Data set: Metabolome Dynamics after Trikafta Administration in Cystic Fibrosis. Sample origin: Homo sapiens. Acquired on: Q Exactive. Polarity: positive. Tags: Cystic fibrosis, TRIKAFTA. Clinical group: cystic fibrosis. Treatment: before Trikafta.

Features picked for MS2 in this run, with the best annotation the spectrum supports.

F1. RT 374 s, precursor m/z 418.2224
69.034|9 "C4H5O+", 83.049|4, 85.028|3, 93.070|11 "C7H9+", 105.070|100 "C8H9+", 111.044|3, 119.049|3, 121.065|34 "C8H9O+", 147.065|4 "C6H11O4+", 267.123|5 "C14H19O5+", 387.179|6 "C22H27O6+ (CH5N lost)"
Interpretation: The ion is best explained as C23H32NO6+.

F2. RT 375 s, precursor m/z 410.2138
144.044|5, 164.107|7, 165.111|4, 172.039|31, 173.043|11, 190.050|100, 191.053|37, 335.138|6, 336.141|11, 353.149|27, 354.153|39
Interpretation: No confident match or formula.

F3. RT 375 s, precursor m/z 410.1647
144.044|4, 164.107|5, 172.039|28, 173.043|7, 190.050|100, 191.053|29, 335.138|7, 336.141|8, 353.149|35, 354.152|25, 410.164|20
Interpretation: Unknown.

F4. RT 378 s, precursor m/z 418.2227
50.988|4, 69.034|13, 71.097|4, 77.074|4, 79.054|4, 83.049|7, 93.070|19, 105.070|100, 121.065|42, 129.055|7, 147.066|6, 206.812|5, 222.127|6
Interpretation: Unknown.

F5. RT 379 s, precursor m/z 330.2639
57.070|8 "C4H9+", 73.028|66 "C3H5O2+", 116.070|6 "C5H10NO2+", 140.912|3, 212.237|9 "C14H30N+", 239.234|4, 284.259|21 "C17H34NO2+ (CH2O2 lost)", 330.263|100 "C18H36NO4+ precursor"
Interpretation: The ion is C18H36NO4+.

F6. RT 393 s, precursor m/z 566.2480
103.054|23 "C8H7+", 131.049|40 "C9H7O+", 163.066|6 "C9H8FN2+", 189.082|5 "C11H10FN2+", 197.041|31 "C10H7F2O2+", 223.087|15, 229.077|5 "C13H10FN2O+", 291.113|6, 387.094|9, 421.136|6 "C21H20F3N2O4+", 449.131|79 "C22H20F3N2O5+", 489.163|5 "C25H24F3N2O5+ (C3H11NO lost)", 503.178|15 "C26H26F3N2O5+ (C2H9NO lost)", 521.189|100 "C26H28F3N2O6+ (C2H7N lost)"
Interpretation: Likely formula C28H34F3N3O6 ([M+H]+, ion C28H35F3N3O6+). Likely class: Indoles and derivatives.

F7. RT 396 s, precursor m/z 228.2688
57.070|19 "C4H9+", 71.086|9 "C5H11+", 71.089|1, 84.008|2, 85.101|3 "C6H13+", 116.952|2, 118.968|3, 119.975|6, 163.964|5, 228.268|100 "C15H34N+ precursor"
Interpretation: The ion is C15H34N+. Likely class: Organonitrogen compounds.

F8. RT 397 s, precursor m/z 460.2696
69.034|5 "C4H5O+", 91.054|4, 107.086|15 "C8H11+", 119.086|100 "C9H11+", 135.080|19 "C9H11O+", 281.138|4, 415.211|8 "C24H31O6+ (C2H7N lost)"
Interpretation: The ion is best explained as C26H38NO6+.

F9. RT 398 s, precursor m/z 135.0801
79.054|5 "C6H7+ (C3H4O lost)", 91.054|20 "C7H7+ (C2H4O lost)", 105.070|13 "C8H9+ (CH2O lost)", 107.086|100 "C8H11+ (CO lost)", 109.065|6 "C7H9O+ (C2H2 lost)", 119.060|8, 135.081|11 "C9H11O+ precursor"
Interpretation: The ion is C9H11O+. Likely class: Benzene and substituted derivatives. May be an in-source fragment.

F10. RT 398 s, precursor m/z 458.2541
69.034|5 "C4H5O+", 107.086|15 "C8H11+", 119.086|100 "C9H11+", 135.080|23 "C9H11O+", 281.138|4 "C15H21O5+", 415.212|5 "C24H31O6+ (C2H5N lost)"
Interpretation: Ion formula probably C26H36NO6+. This ion alone may not settle the call.

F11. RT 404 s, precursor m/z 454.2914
55.982|5, 72.044|36 "C3H6NO+", 107.049|9 "C7H7O+", 159.076|100 "C6H11N2O3+", 163.112|6 "C11H15O+", 188.818|7, 219.175|12 "C15H23O+", 260.187|6, 307.129|8, 325.139|39 "C15H21N2O6+", 366.840|6, 395.423|7, 424.501|6
Interpretation: Likely formula C23H36N2O6 ([M+NH4]+, ion C23H40N3O6+). Likely class: Carboxylic acids and derivatives.
Chance of each structure for C23H36N2O6 [M+NH4]+: CC(C)(C)c1cc(CCC(=O)OCCNC(=O)C(=O)NCCO)cc(C(C)(C)C)c1O (in silico), p=0.23 | none of these, p=0.77

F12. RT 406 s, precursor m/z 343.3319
57.070|11 "C4H9+", 58.065|34 "C3H8N+", 70.065|100 "C4H8N+", 71.086|6 "C5H11+", 85.101|3, 87.092|4, 88.076|30 "C4H10NO+", 95.086|3, 296.295|91 "C19H38NO+ (CH5NO lost)", 325.321|94 "C20H41N2O+ (H2O lost)", 326.306|8 "C20H40NO2+ (NH3 lost)", 343.331|28 "C20H43N2O2+ precursor"
Interpretation: Likely formula C20H42N2O2 ([M+H]+, ion C20H43N2O2+).

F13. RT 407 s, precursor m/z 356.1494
60.910|5, 69.070|16 "C5H9+", 79.054|6 "C6H7+", 97.065|54 "C6H9O+", 108.850|6, 108.965|6, 108.997|6, 125.060|100 "C7H9O2+", 215.071|10 "C13H11O3+", 339.123|13 "C20H19O5+ (NH3 lost)"
Interpretation: Ion formula probably C20H22NO5+. This ion alone may not settle the call.

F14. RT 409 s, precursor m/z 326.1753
55.055|6 "C4H7+", 70.065|11 "C4H8N+", 71.073|4, 72.081|6 "C4H10N+", 98.060|100 "C5H8NO+", 103.054|27 "C8H7+", 124.076|4, 131.049|58 "C9H7O+", 150.091|12 "C9H12NO+", 161.060|20 "C10H9O2+", 165.115|36 "C10H15NO+•", 227.106|5 "C15H15O2+ (C5H9NO lost)", 261.894|4, 326.175|84 "C20H24NO3+ precursor"
Interpretation: The ion is C20H24NO3+. Likely class: Benzodioxoles.

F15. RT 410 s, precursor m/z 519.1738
103.054|46 "C8H7+", 131.049|61 "C9H7O+", 197.041|40 "C10H7F2O2+ (piece *C1(c2ccc3c(c2)OC(F)(F)O3)CC1)", 217.077|5, 387.094|10, 416.133|8, 429.136|9 "C26H20FNO4+•", 441.143|15 "C24H20F3N2O3+ (C2H6O3 lost)", 447.119|6, 449.131|7, 457.139|5, 473.168|6, 501.163|46 "C26H24F3N2O5+ (H2O lost)", 519.173|100 "C26H26F3N2O6+ precursor"
Interpretation: Putatively Tezacaftor metabolite M1 (C26H25F3N2O6, [M+H]+): CC1(C)c2cc3cc(NC(=O)C4(c5ccc6c(c5)OC(F)(F)O6)CC4)c(F)cc3n2CC(CO)OC1O

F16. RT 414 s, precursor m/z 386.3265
60.081|13 "C3H10N+", 85.028|100 "C4H5O2+", 105.070|24 "C8H9+", 176.900|5, 212.931|7, 386.326|42 "C22H44NO4+ precursor"
Interpretation: The ion is C22H44NO4+. Likely class: Fatty Acyls.

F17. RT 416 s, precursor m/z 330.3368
57.070|8 "C4H9+", 70.065|10, 71.086|4 "C5H11+", 85.101|1 "C6H13+", 88.076|13, 98.984|1, 102.091|3, 106.086|8, 160.146|1, 284.884|1, 309.717|1, 312.327|5 "C20H42NO+ (H2O lost)", 313.195|1, 330.336|100 "C20H44NO2+ precursor"
Interpretation: The ion is C20H44NO2+.

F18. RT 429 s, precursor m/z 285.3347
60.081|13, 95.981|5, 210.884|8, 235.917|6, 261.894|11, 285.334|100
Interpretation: Unassigned.

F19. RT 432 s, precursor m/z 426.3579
60.081|12 "C3H10N+", 85.028|100 "C4H5O2+", 426.357|51 "C25H48NO4+ precursor"
Interpretation: The ion is C25H48NO4+. Likely class: Fatty Acyls.

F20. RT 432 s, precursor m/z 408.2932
67.054|14 "C5H7+", 69.070|21 "C5H9+", 79.054|13 "C6H7+", 81.070|100 "C6H9+", 93.070|26 "C7H9+", 95.086|41 "C7H11+", 107.086|18 "C8H11+", 109.101|25 "C8H13+", 119.016|10 "C4H7O2S+", 121.101|26 "C9H13+", 123.117|15 "C9H15+", 135.117|12 "C10H15+", 136.043|54 "C4H10NO2S+", 149.133|16 "C11H17+"
Interpretation: Likely formula C24H41NO2S ([M+H]+, ion C24H42NO2S+). Likely class: Prenol lipids.
Chance of each structure for C24H41NO2S [M+H]+: COC(=O)C(N)CSCC=C(C)CCC=C(C)CCC=C(C)CCC=C(C)C, p=0.37 | COC(=O)C(CS)NCC=C(C)CCC=C(C)CCC=C(C)CCC=C(C)C, p=0.04 | COC(=O)C(N)CSC(C=C(C)CCC=C(C)C)CC=C(C)CCC=C(C)C, p=0.03 | none of these, p=0.56

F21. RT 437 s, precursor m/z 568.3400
60.081|15 "C3H10N+", 71.073|5, 86.096|52 "C5H12N+", 104.107|100 "C5H14NO+", 125.000|27 "C2H6O4P+", 184.073|90 "C5H15NO4P+", 550.326|7, 568.340|31 "C30H51NO7P+ precursor"
Interpretation: Level 3: LPC 22:6 | C30H50NO7P | [M+H]+.

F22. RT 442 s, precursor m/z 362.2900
55.055|9 "C4H7+", 57.070|8 "C4H9+", 67.054|26 "C5H7+", 69.070|22 "C5H9+", 81.070|41 "C6H9+", 83.086|12 "C6H11+", 95.086|51 "C7H11+", 97.101|11 "C7H13+", 109.101|33 "C8H13+", 123.117|12 "C9H15+", 207.210|10, 217.196|12 "C16H25+", 235.205|10 "C16H27O+", 327.253|100 "C19H35O4+ (H2O + NH3 lost)"
Interpretation: The ion is C19H40NO5+.

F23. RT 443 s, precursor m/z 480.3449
60.081|11 "C3H10N+", 71.073|6, 81.890|5, 86.068|5, 86.097|32 "C5H12N+", 98.984|6 "H4O4P+", 104.107|100 "C5H14NO+", 125.000|28 "C2H6O4P+", 184.074|13 "C5H15NO4P+", 185.037|6 "C8H10O3P+", 202.872|5, 264.099|7 "C10H19NO5P+", 480.346|26 "C24H51NO6P+ precursor"
Interpretation: The ion is C24H51NO6P+. Likely class: Glycerophospholipids.

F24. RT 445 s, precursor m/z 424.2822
55.055|9, 69.070|6 "C5H9+", 84.081|20 "C5H10N+", 95.855|5, 98.984|8 "H4O4P+", 105.071|5, 143.992|5, 155.011|13 "C3H8O5P+", 241.249|5, 252.269|100 "C17H34N+", 270.279|48 "C17H36NO+", 350.244|8, 406.271|45 "C20H41NO5P+ (H2O lost)", 424.282|98 "C20H43NO6P+ precursor"
Interpretation: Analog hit: LPE O-16:1 | [M+H]+ | delta -14.0157 | -CH2. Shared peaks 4, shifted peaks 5. That gives C20H42NO6P ([M+H]+). Likely change: one CH2 fewer (demethylated form or lower homolog). The link is tentative.

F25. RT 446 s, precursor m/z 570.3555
60.081|19 "C3H10N+", 71.073|6, 86.096|56 "C5H12N+", 98.984|4 "H4O4P+", 104.107|100 "C5H14NO+", 125.000|31 "C2H6O4P+", 184.073|92 "C5H15NO4P+", 552.345|9 "C30H51NO6P+ (H2O lost)", 570.355|40 "C30H53NO7P+ precursor"
Interpretation: Lipid: LPC 22:5 (C30H52NO7P, [M+H]+).

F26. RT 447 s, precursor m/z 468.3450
60.081|11 "C3H10N+", 71.073|6, 86.096|32 "C5H12N+", 104.107|100 "C5H14NO+", 125.000|20 "C2H6O4P+", 184.073|14 "C5H15NO4P+", 468.344|31 "C23H51NO6P+ precursor"
Interpretation: The ion is C23H51NO6P+. Likely class: Glycerophospholipids. May be an in-source fragment.

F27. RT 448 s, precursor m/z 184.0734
56.943|8, 58.896|8, 60.081|10 "C3H10N+", 62.080|6, 71.035|6, 86.096|74 "C5H12N+ (H3PO4 lost)", 98.984|8 "H4O4P+ (C5H11N lost)", 113.964|7, 114.964|8, 115.887|7, 125.000|62 "C2H6O4P+ (C3H9N lost)", 141.984|8, 184.073|100 "C5H15NO4P+ precursor"
Interpretation: The ion is C5H15NO4P+. May be an in-source fragment.

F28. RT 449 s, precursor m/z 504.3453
60.081|13 "C3H10N+", 67.054|4 "C5H7+", 71.073|11, 86.096|75 "C5H12N+", 98.984|8 "H4O4P+", 104.107|80 "C5H14NO+", 125.000|52 "C2H6O4P+", 181.026|10 "C5H10O5P+", 184.073|34 "C5H15NO4P+", 240.099|7 "C8H19NO5P+", 260.103|3, 297.678|3, 363.288|4, 504.345|100 "C26H51NO6P+ precursor"
Interpretation: Likely formula C26H50NO6P ([M+H]+, ion C26H51NO6P+). Likely class: Glycerophospholipids.

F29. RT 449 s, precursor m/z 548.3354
60.081|7 "C3H10N+", 71.073|3, 86.096|32 "C5H12N+", 104.107|3, 125.000|17 "C2H6O4P+", 184.073|100 "C5H15NO4P+", 548.332|6 "C27H51NO8P+ precursor"
Interpretation: The ion is C27H51NO8P+.

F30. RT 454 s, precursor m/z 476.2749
57.070|9 "C4H9+", 71.086|10 "C5H11+", 120.966|14, 176.992|5 "C3H7NaO5P+", 195.003|6 "C3H9NaO6P+", 295.068|5, 313.274|31 "C19H37O3+", 330.345|5, 337.921|4, 340.350|5, 415.221|24 "C19H37NaO6P+ (C2H7NO lost)", 430.847|5, 433.232|100 "C19H39NaO7P+ (C2H5N lost)", 476.274|49 "C21H44NNaO7P+ precursor"
Interpretation: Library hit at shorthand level: LPE 16:0 | C21H44NO7P | [M+Na]+. (lysophosphatidylethanolamine)

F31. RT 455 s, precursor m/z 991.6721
60.081|13 "C3H10N+", 71.073|4, 86.096|46 "C5H12N+", 104.107|97 "C5H14NO+", 125.000|20 "C2H6O4P+", 184.073|100 "C5H15NO4P+", 478.329|6 "C24H49NO6P+", 496.339|77 "C24H51NO7P+", 991.672|6 "C48H101N2O14P2+ precursor"
Interpretation: The ion is C48H101N2O14P2+. Likely class: Glycerophospholipids.

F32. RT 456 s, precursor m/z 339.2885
55.055|14 "C4H7+", 57.034|9 "C3H5O+", 57.070|11 "C4H9+", 67.054|12 "C5H7+", 69.070|24 "C5H9+", 79.054|6 "C6H7+", 81.070|17 "C6H9+", 83.085|14 "C6H11+", 93.070|8 "C7H9+", 97.101|13 "C7H13+", 107.086|6 "C8H11+", 161.983|6, 339.290|100 "C21H39O3+ precursor"
Interpretation: The ion is C21H39O3+. Likely class: Glycerolipids.

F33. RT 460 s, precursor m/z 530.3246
55.055|9 "C4H7+", 67.054|23 "C5H7+", 69.070|10 "C5H9+", 79.054|17 "C6H7+", 81.070|18 "C6H9+", 86.096|15 "C5H12N+", 91.054|16 "C7H7+", 93.070|16 "C7H9+", 95.086|13 "C7H11+", 104.107|15 "C5H14NO+", 105.070|9 "C8H9+", 119.086|9 "C9H11+", 125.000|10 "C2H6O4P+", 389.305|100 "C25H41O3+"
Interpretation: The ion is C27H49NO7P+. Likely class: Glycerophospholipids.
